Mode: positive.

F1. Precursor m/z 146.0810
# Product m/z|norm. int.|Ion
57.0337|58|C3H5O+ loss of C3H7NO2
68.0494|24|C4H6N+ loss of C2H6O3
72.0444|32|C3H6NO+ loss of C3H6O2
82.0652|25|C5H8N+ loss of CH2O2 + H2O
86.0600|21|C4H8NO+ loss of C2H4O2
98.0602|67|C5H8NO+ loss of CH4O2
100.0757|361|C5H10NO+ loss of CH2O2
110.0601|21|C6H8NO+ loss of 2 H2O
118.0653|22|
128.0706|104|C6H10NO2+ loss of H2O
134.9029|12|
146.0812|999|C6H12NO3+ precursor
Call: Level 3: related to the [M+H-H2O]+ ion of Glucosaminate, NC(C(=O)O)C(O)C(O)C(O)CO, with -O2 (-31.9898 Da). Ion formula C6H12NO3+. The formula is firmer than the structure. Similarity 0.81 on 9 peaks. RT 120 s.

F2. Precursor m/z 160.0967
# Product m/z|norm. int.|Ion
57.0336|42|C3H5O+ loss of C4H9NO2
58.0288|34|C2H4NO+ loss of C5H10O2
86.0600|26|C4H8NO+ loss of C3H6O2
100.0757|492|C5H10NO+ loss of C2H4O2
113.9637|43|
114.0549|33|C5H8NO2+ loss of C2H6O
116.0706|21|C5H10NO2+ loss of C2H4O
116.9662|56|
130.9817|31|
131.9537|34|
131.9744|36|
131.9816|29|
132.0656|96|C5H10NO3+ loss of C2H4
132.0892|25|
142.0861|25|C7H12NO2+ loss of H2O
142.1228|72|
145.9972|58|
160.0969|999|C7H14NO3+ precursor
Call: C7H14NO3+; most likely C7H13NO3 as [M+H]+. No structure assigned. RT 129 s.
Chance of each structure for C7H13NO3 [M+H]+: C2:0 N-Acyl 5-aminovaleric acid, CC(=O)NCCCCC(=O)O, p=23%; none of these, p=77%

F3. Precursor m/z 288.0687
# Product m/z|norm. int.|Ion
154.9077|26|
238.0317|39|
256.0428|422|C14H10NO2S+ loss of CH4O
270.0585|102|C15H12NO2S+ loss of H2O
273.9873|13|
274.0533|999|C14H12NO3S+ loss of CH2
288.0689|88|C15H14NO3S+ precursor
Call: Tentative composition C15H14NO3S+. RT 96 s.

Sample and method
MS platform: Q Exactive HF
Preparation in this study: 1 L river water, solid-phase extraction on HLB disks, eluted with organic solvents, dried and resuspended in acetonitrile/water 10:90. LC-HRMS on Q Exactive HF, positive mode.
Method: LC-HRMS Q Exactive HF, positive mode
Extract: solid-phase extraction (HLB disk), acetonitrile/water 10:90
Material: river surface water
Setting: river, Luxembourg monitoring
Study: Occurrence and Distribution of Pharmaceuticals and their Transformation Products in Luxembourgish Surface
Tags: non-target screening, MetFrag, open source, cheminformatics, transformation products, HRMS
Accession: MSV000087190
